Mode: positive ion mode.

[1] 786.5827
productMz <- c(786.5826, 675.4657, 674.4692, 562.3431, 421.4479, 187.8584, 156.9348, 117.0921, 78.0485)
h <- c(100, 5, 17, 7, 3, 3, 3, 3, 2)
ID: Not annotated. Observed at 7.4 min.

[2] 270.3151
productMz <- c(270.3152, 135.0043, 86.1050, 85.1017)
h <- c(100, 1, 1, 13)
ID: The ion is C18H40N+. (p = 1.00). Observed at 7.7 min.
Peak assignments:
m/z 85.1017 C6H13+
m/z 270.3152 C18H40N+ precursor

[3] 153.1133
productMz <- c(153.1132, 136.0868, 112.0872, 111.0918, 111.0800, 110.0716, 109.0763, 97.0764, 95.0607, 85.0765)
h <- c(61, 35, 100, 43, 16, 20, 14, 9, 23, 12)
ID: The ion is C7H13N4+. (p = 1.00). Observed at 7.7 min.
Peak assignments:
m/z 85.0765 C4H9N2+ (C3H4N2 lost)
m/z 95.0607 C5H7N2+ (C2H6N2 lost)
m/z 97.0764 C5H9N2+ (C2H4N2 lost)
m/z 109.0763 C6H9N2+ (CH4N2 lost)
m/z 110.0716 C5H8N3+ (C2H5N lost)
m/z 111.0918 C6H11N2+ (CH2N2 lost)
m/z 112.0872 C5H10N3+ (C2H3N lost)
m/z 136.0868 C7H10N3+ (NH3 lost)
m/z 153.1132 C7H13N4+ precursor

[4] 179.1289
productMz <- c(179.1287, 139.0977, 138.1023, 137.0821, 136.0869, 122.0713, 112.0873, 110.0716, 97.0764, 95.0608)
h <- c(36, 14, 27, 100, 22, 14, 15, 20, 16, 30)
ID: The ion is C9H15N4+. (p = 0.99). Observed at 7.3 min.
Peak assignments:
m/z 95.0608 C5H7N2+ (C4H8N2 lost)
m/z 97.0764 C5H9N2+ (C4H6N2 lost)
m/z 110.0716 C5H8N3+ (C4H7N lost)
m/z 112.0873 C5H10N3+ (C4H5N lost)
m/z 122.0713 C6H8N3+ (C3H7N lost)
m/z 136.0869 C7H10N3+ (C2H5N lost)
m/z 137.0821 C6H9N4+ (C3H6 lost)
m/z 138.1023 C7H12N3+ (C2H3N lost)
m/z 139.0977 C6H11N4+ (C3H4 lost)
m/z 179.1287 C9H15N4+ precursor

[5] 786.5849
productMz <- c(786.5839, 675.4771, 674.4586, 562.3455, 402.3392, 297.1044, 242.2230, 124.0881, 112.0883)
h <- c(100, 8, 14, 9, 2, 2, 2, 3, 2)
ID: No confident match or formula. Observed at 7.5 min.

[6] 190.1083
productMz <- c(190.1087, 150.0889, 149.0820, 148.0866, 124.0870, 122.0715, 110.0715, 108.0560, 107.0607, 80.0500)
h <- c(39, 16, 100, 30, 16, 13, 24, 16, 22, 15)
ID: The ion is C9H12N5+. (p = 0.97). Observed at 7.5 min.
Peak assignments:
m/z 80.0500 C5H6N+
m/z 107.0607 C6H7N2+ (C3H5N3 lost)
m/z 108.0560 C5H6N3+ (C4H6N2 lost)
m/z 110.0715 C5H8N3+ (C4H4N2 lost)
m/z 122.0715 C6H8N3+ (C3H4N2 lost)
m/z 124.0870 C6H10N3+ (C3H2N2 lost)
m/z 148.0866 C8H10N3+ (CH2N2 lost)
m/z 149.0820 C7H9N4+ (C2H3N lost)
m/z 190.1087 C9H12N5+ precursor

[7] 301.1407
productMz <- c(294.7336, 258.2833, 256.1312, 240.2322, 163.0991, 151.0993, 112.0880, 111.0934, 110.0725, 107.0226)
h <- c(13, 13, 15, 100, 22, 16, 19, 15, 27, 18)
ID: No annotation. Observed at 7.6 min.

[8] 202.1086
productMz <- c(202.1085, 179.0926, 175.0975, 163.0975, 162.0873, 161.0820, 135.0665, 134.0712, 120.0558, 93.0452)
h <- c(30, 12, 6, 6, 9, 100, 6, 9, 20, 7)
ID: The ion is C10H12N5+. (p = 0.99). Observed at 7.5 min.
Peak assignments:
m/z 93.0452 C5H5N2+
m/z 120.0558 C6H6N3+ (C4H6N2 lost)
m/z 134.0712 C7H8N3+ (C3H4N2 lost)
m/z 135.0665 C6H7N4+ (C4H5N lost)
m/z 161.0820 C8H9N4+ (C2H3N lost)
m/z 163.0975 C8H11N4+ (C2HN lost)
m/z 175.0975 C9H11N4+ (HCN lost)
m/z 202.1085 C10H12N5+ precursor

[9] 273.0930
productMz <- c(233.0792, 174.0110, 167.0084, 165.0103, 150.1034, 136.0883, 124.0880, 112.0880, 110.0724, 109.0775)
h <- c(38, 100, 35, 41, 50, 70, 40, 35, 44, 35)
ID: Unknown. Observed at 7.4 min.

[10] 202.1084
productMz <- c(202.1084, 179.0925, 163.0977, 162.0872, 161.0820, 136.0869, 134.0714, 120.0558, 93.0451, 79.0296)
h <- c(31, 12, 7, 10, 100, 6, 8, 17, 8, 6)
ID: The ion is C10H12N5+. (p = 0.99). Observed at 7.4 min.
Peak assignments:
m/z 79.0296 C4H3N2+
m/z 93.0451 C5H5N2+
m/z 120.0558 C6H6N3+ (C4H6N2 lost)
m/z 134.0714 C7H8N3+ (C3H4N2 lost)
m/z 136.0869 C7H10N3+ (C3H2N2 lost)
m/z 161.0820 C8H9N4+ (C2H3N lost)
m/z 163.0977 C8H11N4+ (C2HN lost)
m/z 202.1084 C10H12N5+ precursor

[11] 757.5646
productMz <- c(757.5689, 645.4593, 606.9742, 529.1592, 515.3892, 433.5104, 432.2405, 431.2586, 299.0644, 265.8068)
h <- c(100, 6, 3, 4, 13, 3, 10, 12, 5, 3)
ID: No annotation. Observed at 7.6 min.

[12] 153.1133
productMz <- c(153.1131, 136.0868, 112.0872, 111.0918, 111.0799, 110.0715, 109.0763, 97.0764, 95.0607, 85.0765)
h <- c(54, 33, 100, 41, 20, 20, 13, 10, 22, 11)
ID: The ion is C7H13N4+. (p = 1.00). Observed at 7.4 min.
Peak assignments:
m/z 85.0765 C4H9N2+ (C3H4N2 lost)
m/z 95.0607 C5H7N2+ (C2H6N2 lost)
m/z 97.0764 C5H9N2+ (C2H4N2 lost)
m/z 109.0763 C6H9N2+ (CH4N2 lost)
m/z 110.0715 C5H8N3+ (C2H5N lost)
m/z 111.0918 C6H11N2+ (CH2N2 lost)
m/z 112.0872 C5H10N3+ (C2H3N lost)
m/z 136.0868 C7H10N3+ (NH3 lost)
m/z 153.1131 C7H13N4+ precursor

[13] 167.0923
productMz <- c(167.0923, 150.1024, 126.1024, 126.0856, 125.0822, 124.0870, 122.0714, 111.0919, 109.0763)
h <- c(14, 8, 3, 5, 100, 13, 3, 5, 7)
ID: C7H11N4O+; most likely C7H10N4O as [M+H]+. No structure assigned. Likely class: Organonitrogen compounds. (p = 0.95). Observed at 7.5 min.
Peak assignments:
m/z 109.0763 C6H9N2+ (CH2N2O lost)
m/z 111.0919 C6H11N2+ (CN2O lost)
m/z 124.0870 C6H10N3+ (HNCO lost)
m/z 125.0822 C5H9N4+ (C2H2O lost)
m/z 167.0923 C7H11N4O+ precursor
Structure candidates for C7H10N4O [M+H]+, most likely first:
0.06 CC(=O)Nc1nc(C)nc(C)n1 (in silico)
0.05 CC(=O)Nc1nnc(C)c(C)n1 (in silico)
0.04 N-[6-(methylamino)pyrimidin-4-yl]acetamide, CNc1cc(NC(C)=O)ncn1
0.85 something else

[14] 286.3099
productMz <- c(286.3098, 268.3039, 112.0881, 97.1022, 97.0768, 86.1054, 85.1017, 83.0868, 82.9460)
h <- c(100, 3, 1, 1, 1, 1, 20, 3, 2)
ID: The ion is C18H40NO+. (p = 0.99). Observed at 7.3 min.
Peak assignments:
m/z 85.1017 C6H13+
m/z 97.1022 C7H13+
m/z 286.3098 C18H40NO+ precursor

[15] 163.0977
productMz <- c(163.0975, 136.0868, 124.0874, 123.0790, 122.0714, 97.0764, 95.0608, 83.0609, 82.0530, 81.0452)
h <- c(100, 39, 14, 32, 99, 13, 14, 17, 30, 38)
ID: The ion is C8H11N4+. (p = 1.00). Observed at 7.3 min.
Peak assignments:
m/z 81.0452 C4H5N2+ (C4H6N2 lost)
m/z 83.0609 C4H7N2+ (C4H4N2 lost)
m/z 95.0608 C5H7N2+ (C3H4N2 lost)
m/z 97.0764 C5H9N2+ (C3H2N2 lost)
m/z 122.0714 C6H8N3+ (C2H3N lost)
m/z 123.0790 C6H9N3+•
m/z 124.0874 C6H10N3+ (C2HN lost)
m/z 136.0868 C7H10N3+ (HCN lost)
m/z 163.0975 C8H11N4+ precursor

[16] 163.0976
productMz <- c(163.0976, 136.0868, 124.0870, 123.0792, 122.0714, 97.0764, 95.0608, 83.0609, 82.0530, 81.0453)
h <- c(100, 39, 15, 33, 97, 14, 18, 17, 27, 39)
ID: The ion is C8H11N4+. (p = 1.00). Observed at 7.5 min.
Peak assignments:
m/z 81.0453 C4H5N2+ (C4H6N2 lost)
m/z 83.0609 C4H7N2+ (C4H4N2 lost)
m/z 95.0608 C5H7N2+ (C3H4N2 lost)
m/z 97.0764 C5H9N2+ (C3H2N2 lost)
m/z 122.0714 C6H8N3+ (C2H3N lost)
m/z 123.0792 C6H9N3+•
m/z 124.0870 C6H10N3+ (C2HN lost)
m/z 136.0868 C7H10N3+ (HCN lost)
m/z 163.0976 C8H11N4+ precursor

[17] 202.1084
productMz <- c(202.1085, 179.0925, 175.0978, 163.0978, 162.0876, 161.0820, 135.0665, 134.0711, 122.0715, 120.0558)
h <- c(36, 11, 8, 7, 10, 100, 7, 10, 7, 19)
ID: The ion is C10H12N5+. (p = 0.99). Observed at 7.6 min.
Peak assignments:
m/z 120.0558 C6H6N3+ (C4H6N2 lost)
m/z 122.0715 C6H8N3+ (C4H4N2 lost)
m/z 134.0711 C7H8N3+ (C3H4N2 lost)
m/z 135.0665 C6H7N4+ (C4H5N lost)
m/z 161.0820 C8H9N4+ (C2H3N lost)
m/z 163.0978 C8H11N4+ (C2HN lost)
m/z 175.0978 C9H11N4+ (HCN lost)
m/z 202.1085 C10H12N5+ precursor

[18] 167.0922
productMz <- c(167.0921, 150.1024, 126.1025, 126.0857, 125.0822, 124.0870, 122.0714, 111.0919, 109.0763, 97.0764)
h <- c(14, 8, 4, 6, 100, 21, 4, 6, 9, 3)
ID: C7H11N4O+; most likely C7H10N4O as [M+H]+. No structure assigned. (p = 0.94). Observed at 7.7 min.
Peak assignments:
m/z 109.0763 C6H9N2+ (CH2N2O lost)
m/z 111.0919 C6H11N2+ (CN2O lost)
m/z 124.0870 C6H10N3+ (HNCO lost)
m/z 125.0822 C5H9N4+ (C2H2O lost)
m/z 167.0921 C7H11N4O+ precursor
Structure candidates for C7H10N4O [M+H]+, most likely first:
0.06 CC(=O)Nc1nc(C)nc(C)n1 (in silico)
0.05 CC(=O)Nc1nnc(C)c(C)n1 (in silico)
0.04 N-[6-(methylamino)pyrimidin-4-yl]acetamide, CNc1cc(NC(C)=O)ncn1
0.85 something else

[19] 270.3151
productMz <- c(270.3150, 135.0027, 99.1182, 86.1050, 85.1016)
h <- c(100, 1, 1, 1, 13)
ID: The ion is C18H40N+. Likely class: Organonitrogen compounds. (p = 1.00). Observed at 7.6 min.
Peak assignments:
m/z 85.1016 C6H13+
m/z 270.3150 C18H40N+ precursor

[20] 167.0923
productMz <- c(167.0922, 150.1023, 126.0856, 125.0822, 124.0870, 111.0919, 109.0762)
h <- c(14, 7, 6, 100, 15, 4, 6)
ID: C7H11N4O+; most likely C7H10N4O as [M+H]+. No structure assigned. Likely class: Organonitrogen compounds. (p = 0.95). Observed at 7.6 min.
Peak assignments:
m/z 109.0762 C6H9N2+ (CH2N2O lost)
m/z 124.0870 C6H10N3+ (HNCO lost)
m/z 125.0822 C5H9N4+ (C2H2O lost)
m/z 167.0922 C7H11N4O+ precursor
Structure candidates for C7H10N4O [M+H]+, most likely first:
0.06 CC(=O)Nc1nc(C)nc(C)n1 (in silico)
0.05 CC(=O)Nc1nnc(C)c(C)n1 (in silico)
0.04 N-[6-(methylamino)pyrimidin-4-yl]acetamide, CNc1cc(NC(C)=O)ncn1
0.85 something else

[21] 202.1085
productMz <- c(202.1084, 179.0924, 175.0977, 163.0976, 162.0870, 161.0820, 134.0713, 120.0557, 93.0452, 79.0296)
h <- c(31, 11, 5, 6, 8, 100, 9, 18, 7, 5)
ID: The ion is C10H12N5+. (p = 0.99). Observed at 7.3 min.
Peak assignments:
m/z 79.0296 C4H3N2+
m/z 93.0452 C5H5N2+
m/z 120.0557 C6H6N3+ (C4H6N2 lost)
m/z 134.0713 C7H8N3+ (C3H4N2 lost)
m/z 161.0820 C8H9N4+ (C2H3N lost)
m/z 163.0976 C8H11N4+ (C2HN lost)
m/z 175.0977 C9H11N4+ (HCN lost)
m/z 202.1084 C10H12N5+ precursor

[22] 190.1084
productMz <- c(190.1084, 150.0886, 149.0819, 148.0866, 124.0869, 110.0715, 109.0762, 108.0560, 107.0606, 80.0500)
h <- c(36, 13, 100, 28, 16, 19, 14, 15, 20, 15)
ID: The ion is C9H12N5+. (p = 0.97). Observed at 7.6 min.
Peak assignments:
m/z 80.0500 C5H6N+
m/z 107.0606 C6H7N2+ (C3H5N3 lost)
m/z 108.0560 C5H6N3+ (C4H6N2 lost)
m/z 109.0762 C6H9N2+ (C3H3N3 lost)
m/z 110.0715 C5H8N3+ (C4H4N2 lost)
m/z 124.0869 C6H10N3+ (C3H2N2 lost)
m/z 148.0866 C8H10N3+ (CH2N2 lost)
m/z 149.0819 C7H9N4+ (C2H3N lost)
m/z 190.1084 C9H12N5+ precursor

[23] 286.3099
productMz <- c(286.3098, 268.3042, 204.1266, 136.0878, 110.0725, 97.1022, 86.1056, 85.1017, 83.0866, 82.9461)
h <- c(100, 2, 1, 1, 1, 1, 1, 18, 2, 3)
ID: The ion is C18H40NO+. (p = 0.99). Observed at 7.4 min.
Peak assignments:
m/z 83.0866 C6H11+
m/z 85.1017 C6H13+
m/z 286.3098 C18H40NO+ precursor

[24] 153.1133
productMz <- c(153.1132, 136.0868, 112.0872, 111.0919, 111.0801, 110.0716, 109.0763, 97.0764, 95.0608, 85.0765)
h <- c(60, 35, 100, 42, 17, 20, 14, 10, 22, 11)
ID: The ion is C7H13N4+. (p = 1.00). Observed at 7.6 min.
Peak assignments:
m/z 85.0765 C4H9N2+ (C3H4N2 lost)
m/z 95.0608 C5H7N2+ (C2H6N2 lost)
m/z 97.0764 C5H9N2+ (C2H4N2 lost)
m/z 109.0763 C6H9N2+ (CH4N2 lost)
m/z 110.0716 C5H8N3+ (C2H5N lost)
m/z 111.0919 C6H11N2+ (CH2N2 lost)
m/z 112.0872 C5H10N3+ (C2H3N lost)
m/z 136.0868 C7H10N3+ (NH3 lost)
m/z 153.1132 C7H13N4+ precursor

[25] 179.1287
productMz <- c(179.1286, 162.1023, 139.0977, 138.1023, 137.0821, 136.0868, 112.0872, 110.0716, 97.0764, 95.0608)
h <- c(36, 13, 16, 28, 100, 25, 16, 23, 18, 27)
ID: The ion is C9H15N4+. (p = 0.99). Observed at 7.6 min.
Peak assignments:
m/z 95.0608 C5H7N2+ (C4H8N2 lost)
m/z 97.0764 C5H9N2+ (C4H6N2 lost)
m/z 110.0716 C5H8N3+ (C4H7N lost)
m/z 112.0872 C5H10N3+ (C4H5N lost)
m/z 136.0868 C7H10N3+ (C2H5N lost)
m/z 137.0821 C6H9N4+ (C3H6 lost)
m/z 138.1023 C7H12N3+ (C2H3N lost)
m/z 139.0977 C6H11N4+ (C3H4 lost)
m/z 162.1023 C9H12N3+ (NH3 lost)
m/z 179.1286 C9H15N4+ precursor

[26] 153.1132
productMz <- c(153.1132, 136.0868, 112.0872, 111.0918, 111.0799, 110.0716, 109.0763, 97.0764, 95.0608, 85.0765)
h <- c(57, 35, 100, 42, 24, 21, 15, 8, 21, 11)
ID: The ion is C7H13N4+. (p = 1.00). Observed at 7.5 min.
Peak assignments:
m/z 85.0765 C4H9N2+ (C3H4N2 lost)
m/z 95.0608 C5H7N2+ (C2H6N2 lost)
m/z 97.0764 C5H9N2+ (C2H4N2 lost)
m/z 109.0763 C6H9N2+ (CH4N2 lost)
m/z 110.0716 C5H8N3+ (C2H5N lost)
m/z 111.0918 C6H11N2+ (CH2N2 lost)
m/z 112.0872 C5H10N3+ (C2H3N lost)
m/z 136.0868 C7H10N3+ (NH3 lost)
m/z 153.1132 C7H13N4+ precursor

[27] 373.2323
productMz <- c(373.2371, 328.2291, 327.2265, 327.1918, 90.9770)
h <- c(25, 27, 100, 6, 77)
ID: Not annotated. Observed at 7.3 min.

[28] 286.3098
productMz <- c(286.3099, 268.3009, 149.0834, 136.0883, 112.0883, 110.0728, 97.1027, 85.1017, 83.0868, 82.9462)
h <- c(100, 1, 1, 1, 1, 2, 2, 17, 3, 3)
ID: The ion is C18H40NO+. (p = 0.99). Observed at 7.5 min.
Peak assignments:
m/z 85.1017 C6H13+
m/z 268.3009 C18H38N+ (H2O lost)
m/z 286.3099 C18H40NO+ precursor

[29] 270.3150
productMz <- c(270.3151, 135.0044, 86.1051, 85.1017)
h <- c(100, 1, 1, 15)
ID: The ion is C18H40N+. Likely class: Organonitrogen compounds. (p = 1.00). Observed at 7.5 min.
Peak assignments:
m/z 85.1017 C6H13+
m/z 270.3151 C18H40N+ precursor

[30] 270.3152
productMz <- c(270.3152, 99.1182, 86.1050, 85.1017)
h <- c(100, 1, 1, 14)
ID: The ion is C18H40N+. (p = 1.00). Observed at 7.4 min.
Peak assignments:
m/z 85.1017 C6H13+
m/z 270.3152 C18H40N+ precursor

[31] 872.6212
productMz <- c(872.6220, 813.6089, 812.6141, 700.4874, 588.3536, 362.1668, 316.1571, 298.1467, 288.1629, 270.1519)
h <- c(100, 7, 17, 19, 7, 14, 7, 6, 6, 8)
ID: Unknown. Observed at 7.4 min.

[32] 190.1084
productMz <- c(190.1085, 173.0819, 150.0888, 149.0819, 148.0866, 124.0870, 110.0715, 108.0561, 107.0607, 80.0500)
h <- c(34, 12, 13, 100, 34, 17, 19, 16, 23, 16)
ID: The ion is C9H12N5+. (p = 0.97). Observed at 7.4 min.
Peak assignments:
m/z 80.0500 C5H6N+
m/z 107.0607 C6H7N2+ (C3H5N3 lost)
m/z 108.0561 C5H6N3+ (C4H6N2 lost)
m/z 110.0715 C5H8N3+ (C4H4N2 lost)
m/z 124.0870 C6H10N3+ (C3H2N2 lost)
m/z 148.0866 C8H10N3+ (CH2N2 lost)
m/z 149.0819 C7H9N4+ (C2H3N lost)
m/z 173.0819 C9H9N4+ (NH3 lost)
m/z 190.1085 C9H12N5+ precursor

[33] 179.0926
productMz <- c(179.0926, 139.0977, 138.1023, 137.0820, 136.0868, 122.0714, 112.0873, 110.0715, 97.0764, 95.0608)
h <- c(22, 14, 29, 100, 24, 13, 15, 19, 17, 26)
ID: The ion is C8H11N4O+. (p = 0.96). Observed at 7.5 min.
Peak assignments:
m/z 95.0608 C5H7N2+ (C3H4N2O lost)
m/z 97.0764 C5H9N2+ (C3H2N2O lost)
m/z 110.0715 C5H8N3+ (C3H3NO lost)
m/z 112.0873 C5H10N3+ (C3HNO lost)
m/z 122.0714 C6H8N3+ (C2H3NO lost)
m/z 136.0868 C7H10N3+ (HNCO lost)
m/z 137.0820 C6H9N4+ (C2H2O lost)
m/z 179.0926 C8H11N4O+ precursor

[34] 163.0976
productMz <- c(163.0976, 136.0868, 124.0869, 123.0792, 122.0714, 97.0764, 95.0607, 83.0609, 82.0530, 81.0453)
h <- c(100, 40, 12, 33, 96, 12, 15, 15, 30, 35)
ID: The ion is C8H11N4+. (p = 1.00). Observed at 7.6 min.
Peak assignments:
m/z 81.0453 C4H5N2+ (C4H6N2 lost)
m/z 83.0609 C4H7N2+ (C4H4N2 lost)
m/z 95.0607 C5H7N2+ (C3H4N2 lost)
m/z 97.0764 C5H9N2+ (C3H2N2 lost)
m/z 122.0714 C6H8N3+ (C2H3N lost)
m/z 123.0792 C6H9N3+•
m/z 124.0869 C6H10N3+ (C2HN lost)
m/z 136.0868 C7H10N3+ (HCN lost)
m/z 163.0976 C8H11N4+ precursor

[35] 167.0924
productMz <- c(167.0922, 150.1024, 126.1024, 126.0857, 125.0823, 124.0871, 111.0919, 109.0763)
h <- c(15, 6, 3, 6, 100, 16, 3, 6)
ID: C7H11N4O+; most likely C7H10N4O as [M+H]+. No structure assigned. (p = 0.95). Observed at 7.4 min.
Peak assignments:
m/z 109.0763 C6H9N2+ (CH2N2O lost)
m/z 124.0871 C6H10N3+ (HNCO lost)
m/z 125.0823 C5H9N4+ (C2H2O lost)
m/z 167.0922 C7H11N4O+ precursor
Structure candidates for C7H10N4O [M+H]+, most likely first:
0.06 CC(=O)Nc1nc(C)nc(C)n1 (in silico)
0.05 CC(=O)Nc1nnc(C)c(C)n1 (in silico)
0.04 N-[6-(methylamino)pyrimidin-4-yl]acetamide, CNc1cc(NC(C)=O)ncn1
0.85 something else

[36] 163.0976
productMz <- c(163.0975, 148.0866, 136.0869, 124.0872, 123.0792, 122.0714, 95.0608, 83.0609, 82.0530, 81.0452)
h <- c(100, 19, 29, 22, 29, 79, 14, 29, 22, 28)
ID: The ion is C8H11N4+. (p = 1.00). Observed at 7.7 min.
Peak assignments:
m/z 81.0452 C4H5N2+ (C4H6N2 lost)
m/z 83.0609 C4H7N2+ (C4H4N2 lost)
m/z 95.0608 C5H7N2+ (C3H4N2 lost)
m/z 122.0714 C6H8N3+ (C2H3N lost)
m/z 123.0792 C6H9N3+•
m/z 124.0872 C6H10N3+ (C2HN lost)
m/z 136.0869 C7H10N3+ (HCN lost)
m/z 163.0975 C8H11N4+ precursor

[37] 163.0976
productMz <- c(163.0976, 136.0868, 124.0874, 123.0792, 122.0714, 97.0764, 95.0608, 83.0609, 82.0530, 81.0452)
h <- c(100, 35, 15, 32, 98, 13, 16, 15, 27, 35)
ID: The ion is C8H11N4+. (p = 1.00). Observed at 7.4 min.
Peak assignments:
m/z 81.0452 C4H5N2+ (C4H6N2 lost)
m/z 83.0609 C4H7N2+ (C4H4N2 lost)
m/z 95.0608 C5H7N2+ (C3H4N2 lost)
m/z 97.0764 C5H9N2+ (C3H2N2 lost)
m/z 122.0714 C6H8N3+ (C2H3N lost)
m/z 123.0792 C6H9N3+•
m/z 124.0874 C6H10N3+ (C2HN lost)
m/z 136.0868 C7H10N3+ (HCN lost)
m/z 163.0976 C8H11N4+ precursor

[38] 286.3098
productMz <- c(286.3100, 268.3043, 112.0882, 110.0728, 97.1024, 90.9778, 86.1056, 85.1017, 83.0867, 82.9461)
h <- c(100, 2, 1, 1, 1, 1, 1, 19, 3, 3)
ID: The ion is C18H40NO+. (p = 0.99). Observed at 7.6 min.
Peak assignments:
m/z 85.1017 C6H13+
m/z 286.3100 C18H40NO+ precursor

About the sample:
MS platform: Q Exactive
Study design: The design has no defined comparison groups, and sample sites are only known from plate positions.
Method: Q Exactive, data-dependent MS/MS
Run type: blank
Data set: Wide MS Course Human Habitat Group 1
